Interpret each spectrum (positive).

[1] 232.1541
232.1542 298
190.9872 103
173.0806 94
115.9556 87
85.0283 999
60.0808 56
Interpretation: Fragments are those of a acylcarnitine. Mass fits CAR 4:0, C11H21NO4, as [M+H]+. tR 100 s.
Fragment ions: 232.1542 C11H22NO4+ precursor; 173.0806 C8H13O4+ loss of C3H9N; 85.0283 C4H5O2+; 60.0808 C3H10N+

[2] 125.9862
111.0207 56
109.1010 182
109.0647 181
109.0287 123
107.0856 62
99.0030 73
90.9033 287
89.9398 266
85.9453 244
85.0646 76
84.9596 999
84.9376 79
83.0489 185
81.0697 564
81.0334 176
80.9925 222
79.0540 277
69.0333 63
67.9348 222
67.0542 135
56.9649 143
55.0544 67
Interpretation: No annotation. tR 137 s.

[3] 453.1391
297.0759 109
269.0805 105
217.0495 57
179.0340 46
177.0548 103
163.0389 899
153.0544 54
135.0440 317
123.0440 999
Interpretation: Level 2: C21H24O11 | [M+H]+ | C1(CO)OC(c2c(O)ccc(C(O)C(=O)Cc3ccc(O)c(O)c3)c2O)C(O)C(O)C1O Could also be O=C(c1ccc(O)c(C2OC(CO)C(O)C(O)C2O)c1O)C(O)Cc1ccc(O)c(O)c1. tR 427 s.
Fragment ions: 269.0805 C16H13O4+; 217.0495 C12H9O4+; 179.0340 C9H7O4+; 177.0548 C10H9O3+; 163.0389 C9H7O3+; 153.0544 C8H9O3+; 135.0440 C8H7O2+; 123.0440 C7H7O2+

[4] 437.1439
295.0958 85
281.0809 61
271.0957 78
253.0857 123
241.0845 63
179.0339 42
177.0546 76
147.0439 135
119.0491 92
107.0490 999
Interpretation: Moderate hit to Coatlin A, O=C(c1ccc(O)c(C2OC(CO)C(O)C(O)C2O)c1O)C(O)Cc1ccc(O)cc1; C21H24O10 as [M+H]+. The formula is firmer than the structure. The spectrum does not separate it from O=C(Cc1ccc(O)cc1)C(O)c1ccc(O)c(C2OC(CO)C(O)C(O)C2O)c1O. Belongs to Phenylpropanoids and polyketides > Linear 1,3-diarylpropanoids. tR 453 s.
Fragment ions: 295.0958 C18H15O4+; 271.0957 C16H15O4+; 253.0857 C16H13O3+; 241.0845 C15H13O3+; 179.0339 C9H7O4+; 177.0546 C10H9O3+; 147.0439 C9H7O2+; 119.0491 C8H7O+; 107.0490 C7H7O+

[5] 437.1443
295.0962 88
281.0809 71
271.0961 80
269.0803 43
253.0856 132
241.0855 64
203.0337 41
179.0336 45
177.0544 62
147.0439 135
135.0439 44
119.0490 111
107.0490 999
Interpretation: Putatively Coatlin A (C21H24O10, [M+H]+): O=C(c1ccc(O)c(C2OC(CO)C(O)C(O)C2O)c1O)C(O)Cc1ccc(O)cc1 The isomer O=C(Cc1ccc(O)cc1)C(O)c1ccc(O)c(C2OC(CO)C(O)C(O)C2O)c1O fits about as well. Belongs to Phenylpropanoids and polyketides / Linear 1,3-diarylpropanoids. tR 475 s.
Fragment ions: 295.0962 C18H15O4+; 271.0961 C16H15O4+; 253.0856 C16H13O3+; 241.0855 C15H13O3+; 203.0337 C11H7O4+; 179.0336 C9H7O4+; 177.0544 C10H9O3+; 147.0439 C9H7O2+; 135.0439 C8H7O2+; 119.0490 C8H7O+; 107.0490 C7H7O+

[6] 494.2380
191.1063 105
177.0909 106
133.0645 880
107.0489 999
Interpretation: [M+NH4]+, C25H32O9, O=C(CCc1ccc(O)cc1)CC(CCc1ccc(O)cc1)OC1OC(CO)C(O)C(O)C1O, 1,7-bis(4-hydroxyphenyl)-5-[(2R,3R,4S,5S,6R)-3,4,5-trihydroxy-6-(hydroxymethyl)oxan-2-yl]oxyheptan-3-one [level 2] A positional isomer or stereoisomer could give the same spectrum. Belongs to Diarylheptanoids. tR 568 s.
Fragment ions: 191.1063 C12H15O2+; 177.0909 C11H13O2+; 133.0645 C9H9O+; 107.0489 C7H7O+

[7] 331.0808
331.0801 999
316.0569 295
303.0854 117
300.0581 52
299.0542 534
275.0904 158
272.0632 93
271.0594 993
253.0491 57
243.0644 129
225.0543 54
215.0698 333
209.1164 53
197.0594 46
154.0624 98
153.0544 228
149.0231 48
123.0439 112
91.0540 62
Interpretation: Formula C17H14O7, ion [M+H]+. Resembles 4,6-dihydroxy-2-[(4-hydroxy-3,5-dimethoxyphenyl)methylidene]-1-benzofuran-3-one (COc1cc(C=C2Oc3cc(O)cc(O)c3C2=O)cc(OC)c1O) but not peak for peak; possibly an isomer. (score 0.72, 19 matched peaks). tR 583 s.
Fragment ions: 331.0801 C17H15O7+ precursor; 303.0854 C16H15O6+ loss of CO; 299.0542 C16H11O6+ loss of CH4O; 275.0904 C15H15O5+ loss of C2O2; 271.0594 C15H11O5+ loss of C2H4O2; 253.0491 C15H9O4+ loss of C2H6O3; 243.0644 C14H11O4+ loss of C3H4O3; 215.0698 C13H11O3+; 153.0544 C8H9O3+; 149.0231 C8H5O3+; 91.0540 C7H7+

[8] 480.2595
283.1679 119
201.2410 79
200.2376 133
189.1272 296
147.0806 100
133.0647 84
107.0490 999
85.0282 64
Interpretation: Putatively 2-[1,7-bis(4-hydroxyphenyl)heptan-3-yloxy]-6-(hydroxymethyl)oxane-3,4,5-triol (C25H34O8, [M+NH4]+): OCC1OC(OC(CCCCc2ccc(O)cc2)CCc2ccc(O)cc2)C(O)C(O)C1O Isomers are not excluded. Belongs to Phenylpropanoids and polyketides > Diarylheptanoids. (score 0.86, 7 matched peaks). tR 587 s.
Fragment ions: 283.1679 C19H23O2+; 189.1272 C13H17O+; 147.0806 C10H11O+; 133.0647 C9H9O+; 107.0490 C7H7O+; 85.0282 C4H5O2+

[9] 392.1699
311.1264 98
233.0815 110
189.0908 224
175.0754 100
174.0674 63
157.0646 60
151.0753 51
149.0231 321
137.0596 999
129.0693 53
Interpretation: Formula C20H22O7, ion [M+NH4]+. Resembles Nortrachelogenin (COc1cc(CC2COC(=O)C2(O)Cc2ccc(O)c(OC)c2)ccc1O) but not peak for peak; possibly an isomer. (Furanoid lignans). tR 590 s.
Fragment ions: 311.1264 C19H19O4+ loss of CH7NO3; 233.0815 C13H13O4+; 189.0908 C12H13O2+; 175.0754 C11H11O2+; 157.0646 C11H9O+; 137.0596 C8H9O2+; 129.0693 C10H9+

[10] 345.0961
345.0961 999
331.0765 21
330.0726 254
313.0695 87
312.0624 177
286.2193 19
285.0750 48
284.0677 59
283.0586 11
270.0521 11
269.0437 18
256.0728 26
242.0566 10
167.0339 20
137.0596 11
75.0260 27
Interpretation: Formula C18H16O7, ion [M+H]+. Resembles Eupatorin (COc1ccc(-c2cc(=O)c3c(O)c(OC)c(OC)cc3o2)cc1O) but not peak for peak; possibly an isomer. Class: Phenylpropanoids and polyketides / Flavonoids. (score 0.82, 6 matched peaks). tR 592 s.
Fragment ions: 345.0961 C18H17O7+ precursor; 313.0695 C17H13O6+ loss of CH4O; 285.0750 C16H13O5+ loss of C2H4O2; 137.0596 C8H9O2+

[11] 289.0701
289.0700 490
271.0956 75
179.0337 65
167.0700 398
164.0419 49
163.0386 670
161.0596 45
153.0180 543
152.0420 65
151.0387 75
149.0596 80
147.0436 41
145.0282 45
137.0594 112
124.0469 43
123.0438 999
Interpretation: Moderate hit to 3-(3,4-Dihydroxyphenyl)-1-(2,4,6-trihydroxyphenyl)prop-2-en-1-one, O=C(C=Cc1ccc(O)c(O)c1)c1c(O)cc(O)cc1O; C15H12O6 as [M+H]+. The formula is firmer than the structure. Alternative with the same formula: Eriodictyol (O=C1CC(c2ccc(O)c(O)c2)Oc2cc(O)cc(O)c21). Class: Linear 1,3-diarylpropanoids. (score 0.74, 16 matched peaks). tR 602 s.
Fragment ions: 289.0700 C15H13O6+ precursor; 179.0337 C9H7O4+; 163.0386 C9H7O3+; 161.0596 C10H9O2+; 153.0180 C7H5O4+; 151.0387 C8H7O3+; 145.0282 C9H5O2+; 137.0594 C8H9O2+; 123.0438 C7H7O2+

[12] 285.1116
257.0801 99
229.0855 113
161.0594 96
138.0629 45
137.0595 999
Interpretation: Neutral formula C17H16O4 ([M+H]+); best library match Homopterocarpin, SMILES COc1ccc2c(c1)OCC1Oc3cc(OC)ccc3C21. Ambiguous: 3,9-Dimethoxypterocarpan (COc1ccc2c(c1)OC1c3ccc(OC)cc3OCC21) fits too. tR 613 s.
Fragment ions: 161.0594 C10H9O2+; 137.0595 C8H9O2+

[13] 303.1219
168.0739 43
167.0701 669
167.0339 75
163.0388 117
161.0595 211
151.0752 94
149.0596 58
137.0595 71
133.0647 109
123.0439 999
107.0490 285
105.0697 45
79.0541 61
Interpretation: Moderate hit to 3-(2-Hydroxy-3,4-dimethoxyphenyl)-7-chromanol, COc1ccc(C2COc3cc(O)ccc3C2)c(O)c1OC; C17H18O5 as [M+H]+. The formula is firmer than the structure. Compound class: Phenylpropanoids and polyketides / Isoflavonoids. tR 618 s.
Fragment ions: 167.0701 C9H11O3+; 163.0388 C9H7O3+; 161.0595 C10H9O2+; 149.0596 C9H9O2+; 133.0647 C9H9O+; 123.0439 C7H7O2+; 107.0490 C7H7O+; 105.0697 C8H9+; 79.0541 C6H7+

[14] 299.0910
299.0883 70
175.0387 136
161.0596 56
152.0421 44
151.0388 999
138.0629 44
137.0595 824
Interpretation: Tentative: Pterocarpin methylether (C17H14O5, [M+H]+), COc1ccc2c(c1)OCC1c3cc4c(cc3OC21)OCO4, or a close isomer. Class: Phenylpropanoids and polyketides / Isoflavonoids. tR 650 s.
Fragment ions: 299.0883 C17H15O5+ precursor; 175.0387 C10H7O3+; 161.0596 C10H9O2+; 151.0388 C8H7O3+; 137.0595 C8H9O2+

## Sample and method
Listed for the study as a whole: Bacteria, Fungi
Acquired on: Q Exactive Plus
Method: reverse phase LC-MS/MS, Q Exactive Plus
Material: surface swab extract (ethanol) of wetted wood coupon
Extract: ethanol swab extract
Title: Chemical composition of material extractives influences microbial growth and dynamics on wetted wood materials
